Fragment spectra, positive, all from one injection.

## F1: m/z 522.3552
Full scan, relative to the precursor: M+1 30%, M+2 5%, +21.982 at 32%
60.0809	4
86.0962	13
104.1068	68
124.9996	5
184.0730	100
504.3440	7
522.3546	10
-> Level 3: LPC 18:1 | C26H52NO7P | [M+H]+. RT = 7.3 min.
Assigned peaks: 60.0809 C3H10N+; 86.0962 C5H12N+; 104.1068 C5H14NO+; 124.9996 C2H6O4P+; 184.0730 C5H15NO4P+; 504.3440 C26H51NO6P+; 522.3546 C26H53NO7P+ precursor

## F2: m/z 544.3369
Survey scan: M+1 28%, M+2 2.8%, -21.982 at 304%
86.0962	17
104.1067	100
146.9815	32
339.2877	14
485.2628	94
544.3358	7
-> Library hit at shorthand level: LPC 18:1 | C26H52NO7P | [M+Na]+. (lysophosphatidylcholine). RT = 7.3 min.
Assigned peaks: 86.0962 C5H12N+; 104.1067 C5H14NO+; 146.9815 C2H5NaO4P+; 485.2628 C23H43NaO7P+; 544.3358 C26H52NNaO7P+ precursor

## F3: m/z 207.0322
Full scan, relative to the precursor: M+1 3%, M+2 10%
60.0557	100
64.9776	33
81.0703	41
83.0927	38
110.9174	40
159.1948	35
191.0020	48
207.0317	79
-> Not annotated. RT = 7.4 min

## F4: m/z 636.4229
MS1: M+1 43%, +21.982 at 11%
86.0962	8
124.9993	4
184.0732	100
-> The ion is C32H63NO9P+. Class: Glycerophospholipids. Estimated probability 0.99. RT = 7.4 min.
Assigned peaks: 86.0962 C5H12N+; 184.0732 C5H15NO4P+

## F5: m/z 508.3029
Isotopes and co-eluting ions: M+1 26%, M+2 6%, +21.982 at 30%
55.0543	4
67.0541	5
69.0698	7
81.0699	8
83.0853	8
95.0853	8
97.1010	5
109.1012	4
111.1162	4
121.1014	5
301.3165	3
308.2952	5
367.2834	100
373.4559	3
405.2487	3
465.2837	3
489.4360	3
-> The ion is C24H47NO8P+. Class: Glycerophospholipids. Estimated probability 1.00. RT = 7.4 min.
Assigned peaks: 55.0543 C4H7+; 67.0541 C5H7+; 69.0698 C5H9+; 81.0699 C6H9+; 83.0853 C6H11+; 95.0853 C7H11+; 97.1010 C7H13+; 111.1162 C8H15+; 121.1014 C9H13+; 308.2952 C20H38NO+; 367.2834 C22H39O4+

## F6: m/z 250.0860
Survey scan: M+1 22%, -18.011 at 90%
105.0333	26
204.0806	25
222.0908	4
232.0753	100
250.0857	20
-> The ion is C16H12NO2+. Estimated probability 1.00. RT = 7.5 min.
Assigned peaks: 105.0333 C7H5O+; 204.0806 C15H10N+; 222.0908 C15H12NO+; 232.0753 C16H10NO+; 250.0857 C16H12NO2+ precursor

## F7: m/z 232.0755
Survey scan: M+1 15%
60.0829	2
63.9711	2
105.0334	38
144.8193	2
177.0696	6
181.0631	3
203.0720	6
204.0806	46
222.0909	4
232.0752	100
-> The ion is C16H10NO+. Class: Benzene and substituted derivatives. Estimated probability 1.00. RT = 7.5 min.
Assigned peaks: 105.0334 C7H5O+; 177.0696 C14H9+; 203.0720 C15H9N+•; 204.0806 C15H10N+; 232.0752 C16H10NO+ precursor

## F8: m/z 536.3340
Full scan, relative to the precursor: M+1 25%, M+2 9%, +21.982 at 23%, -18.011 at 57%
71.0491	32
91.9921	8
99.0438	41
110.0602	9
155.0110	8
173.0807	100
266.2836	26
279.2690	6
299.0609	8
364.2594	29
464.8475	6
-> The ion is C26H51NO8P+. Class: Glycerophospholipids. Estimated probability 0.98. RT = 7.5 min.
Assigned peaks: 71.0491 C4H7O+; 99.0438 C5H7O2+; 110.0602 C6H8NO+; 155.0110 C3H8O5P+; 173.0807 C8H13O4+; 266.2836 C18H36N+; 364.2594 C18H39NO4P+

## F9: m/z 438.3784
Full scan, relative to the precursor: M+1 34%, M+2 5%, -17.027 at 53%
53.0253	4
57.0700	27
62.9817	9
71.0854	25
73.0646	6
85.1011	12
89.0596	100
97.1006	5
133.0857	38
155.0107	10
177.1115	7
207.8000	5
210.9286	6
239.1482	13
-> Likely formula C23H48O6 ([M+NH4]+, ion C23H52NO6+). Class: Organooxygen compounds. Estimated probability 0.95. RT = 7.5 min.
Assigned peaks: 57.0700 C4H9+; 71.0854 C5H11+; 73.0646 C4H9O+; 85.1011 C6H13+; 97.1006 C7H13+; 239.1482 C10H23O6+
Chance of each structure for C23H48O6 [M+NH4]+: 2-[2-[2-[2-(2-tridecoxyethoxy)ethoxy]ethoxy]ethoxy]ethanol, CCCCCCCCCCCCCOCCOCCOCCOCCOCCO (0.30); something else (0.70)

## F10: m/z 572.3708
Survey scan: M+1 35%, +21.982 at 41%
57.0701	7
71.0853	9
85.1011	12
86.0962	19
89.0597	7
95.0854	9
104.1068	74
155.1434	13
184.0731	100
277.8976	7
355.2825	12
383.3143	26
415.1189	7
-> Level 3: LPC 22:4 | C30H54NO7P | [M+H]+. RT = 7.5 min.
Assigned peaks: 57.0701 C4H9+; 71.0853 C5H11+; 85.1011 C6H13+; 86.0962 C5H12N+; 95.0854 C7H11+; 104.1068 C5H14NO+; 155.1434 C10H19O+; 184.0731 C5H15NO4P+; 355.2825 C21H39O4+; 383.3143 C23H43O4+

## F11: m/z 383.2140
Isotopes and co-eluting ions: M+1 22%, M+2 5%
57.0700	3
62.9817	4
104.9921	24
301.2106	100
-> Unknown. RT = 7.5 min

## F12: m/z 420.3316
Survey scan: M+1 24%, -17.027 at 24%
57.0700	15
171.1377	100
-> Likely formula C22H42O6 ([M+NH4]+, ion C22H46NO6+). Estimated probability 0.85. RT = 7.6 min.
Assigned peaks: 57.0700 C4H9+; 171.1377 C10H19O2+
Chance of each structure for C22H42O6 [M+NH4]+: Triethylene glycol bis(2-ethylhexanoate), CCCCC(CC)C(=O)OCCOCCOCCOC(=O)C(CC)CCCC (0.30); CCCC(CCC)C(=O)OCCOCCOCCOC(=O)C(CCC)CCC (in silico) (0.06); something else (0.64)

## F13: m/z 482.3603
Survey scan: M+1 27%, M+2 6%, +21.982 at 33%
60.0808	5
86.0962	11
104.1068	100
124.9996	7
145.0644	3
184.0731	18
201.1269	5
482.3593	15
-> Lipid LPC O-16:0 (C24H52NO6P, [M+H]+), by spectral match. Compound class: ether lysophosphatidylcholine. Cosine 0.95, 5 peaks. RT = 7.6 min.
Assigned peaks: 60.0808 C3H10N+; 86.0962 C5H12N+; 104.1068 C5H14NO+; 124.9996 C2H6O4P+; 184.0731 C5H15NO4P+; 482.3593 C24H53NO6P+ precursor

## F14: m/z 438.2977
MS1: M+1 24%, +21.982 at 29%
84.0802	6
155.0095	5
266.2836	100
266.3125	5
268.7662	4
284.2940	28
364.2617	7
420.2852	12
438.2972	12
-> Lipid LPE O-16:1 (C21H44NO6P, [M+H]+), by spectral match. The chain is known only by its carbons and double bonds. (ether lysophosphatidylethanolamine). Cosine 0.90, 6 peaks. RT = 7.8 min.
Assigned peaks: 84.0802 C5H10N+; 155.0095 C3H8O5P+; 266.2836 C18H36N+; 284.2940 C18H38NO+; 364.2617 C18H39NO4P+; 420.2852 C21H43NO5P+; 438.2972 C21H45NO6P+ precursor

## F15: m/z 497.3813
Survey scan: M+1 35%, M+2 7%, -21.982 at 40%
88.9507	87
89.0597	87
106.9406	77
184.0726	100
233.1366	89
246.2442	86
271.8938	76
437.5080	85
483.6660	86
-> No annotation. RT = 7.8 min

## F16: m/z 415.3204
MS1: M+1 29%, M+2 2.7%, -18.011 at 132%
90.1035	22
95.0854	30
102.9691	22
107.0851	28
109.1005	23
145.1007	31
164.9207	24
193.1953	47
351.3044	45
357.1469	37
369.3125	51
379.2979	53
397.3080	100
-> The ion is C27H43O3+. Class: Steroids and steroid derivatives. Estimated probability 0.98. RT = 7.9 min.
Assigned peaks: 95.0854 C7H11+; 107.0851 C8H11+; 109.1005 C8H13+; 145.1007 C11H13+; 193.1953 C14H25+; 351.3044 C26H39+; 379.2979 C27H39O+; 397.3080 C27H41O2+

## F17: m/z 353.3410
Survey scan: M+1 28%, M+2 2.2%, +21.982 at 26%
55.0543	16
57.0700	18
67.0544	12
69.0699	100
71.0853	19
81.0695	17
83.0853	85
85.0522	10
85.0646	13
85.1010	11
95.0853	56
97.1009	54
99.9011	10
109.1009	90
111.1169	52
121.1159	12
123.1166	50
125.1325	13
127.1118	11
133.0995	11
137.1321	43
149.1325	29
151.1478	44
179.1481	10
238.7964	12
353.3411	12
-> Likely formula C23H44O2 ([M+H]+, ion C23H45O2+). Estimated probability 0.87. RT = 7.9 min.
Assigned peaks: 55.0543 C4H7+; 57.0700 C4H9+; 67.0544 C5H7+; 69.0699 C5H9+; 71.0853 C5H11+; 81.0695 C6H9+; 83.0853 C6H11+; 85.0646 C5H9O+; 85.1010 C6H13+; 95.0853 C7H11+; 97.1009 C7H13+; 109.1009 C8H13+; 111.1169 C8H15+; 123.1166 C9H15+; 125.1325 C9H17+; 127.1118 C8H15O+; 137.1321 C10H17+; 149.1325 C11H17+; 151.1478 C11H19+; 353.3411 C23H45O2+ precursor

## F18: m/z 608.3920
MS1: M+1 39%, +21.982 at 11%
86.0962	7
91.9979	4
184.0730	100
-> The ion is C30H59NO9P+. Class: Glycerophospholipids. Estimated probability 0.97. RT = 7.9 min.
Assigned peaks: 86.0962 C5H12N+; 91.9979 CH2NO4+; 184.0730 C5H15NO4P+

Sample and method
Sample origin: Homo sapiens
MS platform: Thermo Q Exactive Orbitrap
This injection: treatment: 13C3 serine tracer; time: 24 hours; strain: A549; method: reversed phase C18, positive mode; genotype: wild type; material: lung cancer cells
Title: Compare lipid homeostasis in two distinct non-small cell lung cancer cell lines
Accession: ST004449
